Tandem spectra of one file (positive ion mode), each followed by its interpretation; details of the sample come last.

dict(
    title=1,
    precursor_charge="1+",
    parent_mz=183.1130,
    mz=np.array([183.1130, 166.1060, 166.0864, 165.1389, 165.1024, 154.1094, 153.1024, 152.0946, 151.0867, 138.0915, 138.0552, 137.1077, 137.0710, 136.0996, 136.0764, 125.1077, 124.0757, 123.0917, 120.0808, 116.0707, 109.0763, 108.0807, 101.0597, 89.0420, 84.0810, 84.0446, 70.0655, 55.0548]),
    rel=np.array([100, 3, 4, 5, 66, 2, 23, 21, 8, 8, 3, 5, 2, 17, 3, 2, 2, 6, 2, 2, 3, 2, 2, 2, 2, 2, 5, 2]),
    assignment=["C9H15N2O2+ (precursor)", "", "C9H12NO2+ (loss of NH3)", "", "C9H13N2O+ (loss of H2O)", "", "C8H13N2O+ (loss of CH2O)", "C8H12N2O+•", "C8H11N2O+ (loss of CH4O)", "C8H12NO+ (loss of CH3NO)", "C7H8NO2+ (loss of C2H7N)", "C8H13N2+ (loss of CH2O2)", "", "C8H12N2+•", "C8H10NO+ (loss of CH5NO)", "", "", "C7H11N2+ (loss of C2H4O2)", "", "", "C6H9N2+ (loss of C3H6O2)", "", "", "", "", "", "C4H8N+", ""]
)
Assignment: Ion formula C9H15N2O2+; adduct and structure open. RT 39 s.

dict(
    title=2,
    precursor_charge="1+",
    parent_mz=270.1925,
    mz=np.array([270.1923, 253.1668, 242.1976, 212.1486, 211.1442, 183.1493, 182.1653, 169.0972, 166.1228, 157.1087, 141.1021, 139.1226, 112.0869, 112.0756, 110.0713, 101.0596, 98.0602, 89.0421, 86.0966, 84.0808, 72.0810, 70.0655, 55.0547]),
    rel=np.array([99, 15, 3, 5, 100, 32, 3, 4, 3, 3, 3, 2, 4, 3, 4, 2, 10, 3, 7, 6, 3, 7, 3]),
    assignment=["C12H24N5O2+ (precursor)", "C12H21N4O2+ (loss of NH3)", "", "", "C11H19N2O2+ (loss of CH5N3)", "C10H19N2O+ (loss of C2H5N3O)", "", "C8H13N2O2+", "", "", "", "", "C5H10N3+", "", "", "", "C5H8NO+", "", "C5H12N+", "C5H10N+", "", "C4H8N+", ""]
)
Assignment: Ion formula C12H24N5O2+; adduct and structure open. RT 40 s.

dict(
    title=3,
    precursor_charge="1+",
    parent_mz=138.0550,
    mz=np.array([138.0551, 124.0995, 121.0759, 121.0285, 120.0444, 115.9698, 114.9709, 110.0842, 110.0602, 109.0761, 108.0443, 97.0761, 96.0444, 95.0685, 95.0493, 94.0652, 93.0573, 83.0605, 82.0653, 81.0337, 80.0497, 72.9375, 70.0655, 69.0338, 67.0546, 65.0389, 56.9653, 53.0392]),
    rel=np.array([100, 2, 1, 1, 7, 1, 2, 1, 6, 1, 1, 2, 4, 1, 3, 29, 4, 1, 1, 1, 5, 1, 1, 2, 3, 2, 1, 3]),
    assignment=["C7H8NO2+ (precursor)", "", "", "", "C7H6NO+ (loss of H2O)", "", "", "", "C6H8NO+ (loss of CO)", "", "", "", "C5H6NO+ (loss of C2H2O)", "", "C6H7O+ (loss of HNCO)", "C6H8N+ (loss of CO2)", "C6H7N+•", "", "", "", "C5H6N+ (loss of C2H2O2)", "", "", "C4H5O+ (loss of C3H3NO)", "C5H7+ (loss of C2HNO2)", "C5H5+ (loss of C2H3NO2)", "", "C4H5+ (loss of C3H3NO2)"]
)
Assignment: Ion formula C7H8NO2+; adduct and structure open. RT 40 s.

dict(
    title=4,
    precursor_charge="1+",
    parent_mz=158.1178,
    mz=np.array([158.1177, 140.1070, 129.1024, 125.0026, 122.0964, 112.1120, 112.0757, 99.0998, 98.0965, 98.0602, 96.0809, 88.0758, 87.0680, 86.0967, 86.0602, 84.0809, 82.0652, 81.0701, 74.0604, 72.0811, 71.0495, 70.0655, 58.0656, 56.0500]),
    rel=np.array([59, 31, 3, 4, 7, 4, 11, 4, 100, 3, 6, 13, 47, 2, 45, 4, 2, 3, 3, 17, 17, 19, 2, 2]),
    assignment=["C8H16NO2+ (precursor)", "C8H14NO+ (loss of H2O)", "", "", "C8H12N+ (loss of 2 H2O)", "C7H14N+ (loss of CH2O2)", "C6H10NO+ (loss of C2H6O)", "", "C6H12N+ (loss of C2H4O2)", "", "C6H10N+ (loss of C2H6O2)", "C4H10NO+ (loss of C4H6O)", "", "", "C4H8NO+ (loss of C4H8O)", "C5H10N+ (loss of C3H6O2)", "", "", "", "C4H10N+ (loss of C4H6O2)", "C4H7O+ (loss of C4H9NO)", "C4H8N+ (loss of C4H8O2)", "", ""]
)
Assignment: Likely formula C8H15NO2 ([M+H]+, ion C8H16NO2+). RT 42 s.

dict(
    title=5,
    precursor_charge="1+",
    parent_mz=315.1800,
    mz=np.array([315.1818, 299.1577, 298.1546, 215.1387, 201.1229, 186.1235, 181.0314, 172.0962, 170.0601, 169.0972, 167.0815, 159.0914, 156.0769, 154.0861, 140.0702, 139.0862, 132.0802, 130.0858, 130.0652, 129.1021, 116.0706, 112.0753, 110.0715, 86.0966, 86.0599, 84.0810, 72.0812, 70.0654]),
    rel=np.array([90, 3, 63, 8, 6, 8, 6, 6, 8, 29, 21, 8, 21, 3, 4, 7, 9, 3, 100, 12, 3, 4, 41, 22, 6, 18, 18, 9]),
    assignment=["C17H23N4O2+ (precursor)", "", "C17H20N3O2+ (loss of NH3)", "", "", "C8H16N3O2+", "", "", "C11H8NO+", "C8H13N2O2+", "C8H11N2O2+", "C10H11N2+", "C6H10N3O2+", "", "", "C7H11N2O+", "C9H10N+", "", "C9H8N+", "C6H13N2O+", "", "", "C5H8N3+", "C5H12N+", "C4H8NO+", "C5H10N+", "C4H10N+", "C4H8N+"]
)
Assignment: Likely formula C17H22N4O2 ([M+H]+, ion C17H23N4O2+). RT 43 s.

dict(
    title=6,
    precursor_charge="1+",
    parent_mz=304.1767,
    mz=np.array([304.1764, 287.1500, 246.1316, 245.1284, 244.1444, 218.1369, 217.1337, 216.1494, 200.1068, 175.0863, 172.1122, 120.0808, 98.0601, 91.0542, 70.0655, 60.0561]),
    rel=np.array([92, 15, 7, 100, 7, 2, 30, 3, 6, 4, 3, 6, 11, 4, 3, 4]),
    assignment=["C15H22N5O2+ (precursor)", "C15H19N4O2+ (loss of NH3)", "", "C14H17N2O2+ (loss of CH5N3)", "C14H18N3O+ (loss of CH4N2O)", "", "C13H17N2O+ (loss of C2H5N3O)", "", "C13H14NO+", "", "", "C8H10N+", "C5H8NO+", "", "", ""]
)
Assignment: Ion formula C15H22N5O2+; adduct and structure open. RT 45 s.

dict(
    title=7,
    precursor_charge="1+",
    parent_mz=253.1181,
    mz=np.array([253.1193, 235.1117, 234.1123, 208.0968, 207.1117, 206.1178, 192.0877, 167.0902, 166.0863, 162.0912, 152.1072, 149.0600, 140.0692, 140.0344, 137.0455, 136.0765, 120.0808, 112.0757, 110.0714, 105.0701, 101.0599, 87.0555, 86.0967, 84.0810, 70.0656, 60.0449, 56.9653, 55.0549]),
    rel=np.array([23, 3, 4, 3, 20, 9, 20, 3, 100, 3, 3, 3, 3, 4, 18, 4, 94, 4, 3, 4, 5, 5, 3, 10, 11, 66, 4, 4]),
    assignment=["C12H17N2O4+ (precursor)", "", "", "", "", "", "", "", "C9H12NO2+ (loss of C3H5NO2)", "C10H12NO+ (loss of C2H5NO3)", "", "C9H9O2+", "", "", "", "C8H10NO+", "C8H10N+", "", "", "C8H9+", "", "C3H7N2O+", "C5H12N+", "C5H10N+", "C4H8N+", "C2H6NO+", "", ""]
)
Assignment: Level 3: C12H16N2O4 | [M+H]+ | Ser-phe or isomer | C(Cc1ccccc1)(NC(=O)C(N)CO)C(=O)O. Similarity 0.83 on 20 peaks. RT 45 s.

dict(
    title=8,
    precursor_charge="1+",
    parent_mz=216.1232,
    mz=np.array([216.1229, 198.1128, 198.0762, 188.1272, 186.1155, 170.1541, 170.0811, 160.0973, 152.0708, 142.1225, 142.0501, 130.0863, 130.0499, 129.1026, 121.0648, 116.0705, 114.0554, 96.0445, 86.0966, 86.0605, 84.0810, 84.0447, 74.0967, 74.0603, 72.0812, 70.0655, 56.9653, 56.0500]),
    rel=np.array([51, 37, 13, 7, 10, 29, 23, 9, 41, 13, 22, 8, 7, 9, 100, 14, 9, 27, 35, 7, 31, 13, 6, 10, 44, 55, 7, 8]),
    assignment=["C10H18NO4+ (precursor)", "C10H16NO3+ (loss of H2O)", "", "C9H18NO3+ (loss of CO)", "", "", "C8H12NO3+ (loss of C2H6O)", "C7H14NO3+ (loss of C3H4O)", "C8H10NO2+ (loss of C2H8O2)", "C8H16NO+ (loss of C2H2O3)", "C6H8NO3+ (loss of C4H10O)", "C6H12NO2+ (loss of C4H6O2)", "C5H8NO3+ (loss of C5H10O)", "", "C8H9O+ (loss of C2H9NO3)", "C5H10NO2+", "C5H8NO2+", "C5H6NO+", "C5H12N+", "C4H8NO+", "C5H10N+", "C4H6NO+", "C4H12N+", "C3H8NO+", "C4H10N+", "C4H8N+", "", "C3H6N+"]
)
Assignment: Likely formula C10H17NO4 ([M+H]+, ion C10H18NO4+). RT 46 s.

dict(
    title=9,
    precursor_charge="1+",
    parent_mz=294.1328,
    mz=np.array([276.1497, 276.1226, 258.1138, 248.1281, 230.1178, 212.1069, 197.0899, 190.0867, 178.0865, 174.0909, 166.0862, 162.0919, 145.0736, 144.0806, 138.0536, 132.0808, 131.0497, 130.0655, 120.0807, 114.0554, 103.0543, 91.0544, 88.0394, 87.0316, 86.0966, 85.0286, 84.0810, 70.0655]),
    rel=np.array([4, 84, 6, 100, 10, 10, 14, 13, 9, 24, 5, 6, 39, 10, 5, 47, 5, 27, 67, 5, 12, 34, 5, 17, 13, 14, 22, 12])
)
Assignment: No confident match or formula. RT 46 s.

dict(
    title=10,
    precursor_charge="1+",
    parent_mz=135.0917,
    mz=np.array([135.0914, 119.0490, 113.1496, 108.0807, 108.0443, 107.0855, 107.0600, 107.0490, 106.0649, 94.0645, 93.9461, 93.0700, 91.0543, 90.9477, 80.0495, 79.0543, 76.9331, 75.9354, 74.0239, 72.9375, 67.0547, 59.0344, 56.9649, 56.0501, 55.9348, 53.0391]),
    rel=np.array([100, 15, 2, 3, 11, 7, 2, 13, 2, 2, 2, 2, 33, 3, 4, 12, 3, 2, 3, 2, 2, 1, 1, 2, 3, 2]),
    assignment=["C8H11N2+ (precursor)", "", "", "C7H10N+ (loss of HCN)", "", "", "C6H7N2+ (loss of C2H4)", "", "C7H8N+ (loss of CH3N)", "C6H8N+ (loss of C2H3N)", "", "C7H9+ (loss of CH2N2)", "C7H7+ (loss of CH4N2)", "", "C5H6N+ (loss of C3H5N)", "C6H7+ (loss of C2H4N2)", "", "", "", "", "C5H7+ (loss of C3H4N2)", "", "", "C3H6N+ (loss of C5H5N)", "", "C4H5+ (loss of C4H6N2)"]
)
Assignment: Ion formula C8H11N2+; adduct and structure open. RT 47 s.

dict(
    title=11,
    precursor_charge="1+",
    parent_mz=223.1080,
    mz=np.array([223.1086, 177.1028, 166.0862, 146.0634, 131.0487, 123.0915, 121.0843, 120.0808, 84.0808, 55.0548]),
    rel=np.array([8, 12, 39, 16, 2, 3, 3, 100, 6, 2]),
    assignment=["C11H15N2O3+ (precursor)", "C10H13N2O+ (loss of CH2O2)", "C9H12NO2+ from *NC(Cc1ccccc1)C(=O)O", "", "C9H7O+ (loss of C2H8N2O2)", "", "", "C8H10N+ phenylalanine immonium", "", ""]
)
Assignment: Putatively Glycyl-L-phenylalanine (C11H14N2O3, [M+H]+): C(=O)(CN)NC(Cc1ccccc1)C(=O)O. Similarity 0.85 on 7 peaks. RT 49 s.

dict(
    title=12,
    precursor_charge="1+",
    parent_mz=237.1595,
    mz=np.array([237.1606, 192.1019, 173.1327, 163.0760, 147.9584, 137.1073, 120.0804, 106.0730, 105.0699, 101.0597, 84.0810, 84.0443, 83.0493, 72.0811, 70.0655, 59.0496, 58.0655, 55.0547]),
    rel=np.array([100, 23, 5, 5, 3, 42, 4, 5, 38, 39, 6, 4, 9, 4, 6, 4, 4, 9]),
    assignment=["C13H21N2O2+ (precursor)", "C11H14NO2+ (loss of C2H7N)", "", "C10H11O2+ (loss of C3H10N2)", "", "C8H13N2+", "C8H10N+", "", "C8H9+", "C5H9O2+", "C5H10N+", "C4H6NO+", "C5H7O+", "C4H10N+", "C4H8N+", "C3H7O+", "C3H8N+", "C4H7+"]
)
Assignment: Likely formula C13H17NO2 ([M+NH4]+, ion C13H21N2O2+). RT 50 s.
Structure candidates for C13H17NO2 [M+NH4]+, most likely first: 3-pyridin-4-ylpropyl 3-methylbut-2-enoate, CC(C)=CC(=O)OCCCc1ccncc1, p=7%; 4-(1,3-dihydroisoindol-2-yl)pentanoic acid, CC(CCC(=O)O)N1Cc2ccccc2C1, p=3%; none of these, p=90%

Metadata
Organism: Mus musculus
MS platform: Q Exactive
Sample: sleep: sleep deprivation; strain: C57BL/6N; extract: methanol-water (1:1); method: C18 reverse phase, positive mode, Q Exactive; treatment: MV; latitude and longitude as deposited: 42.06 N, 87.67 W; time: necropsy; material: stool
Data set: ONR Primary - Stool
Repository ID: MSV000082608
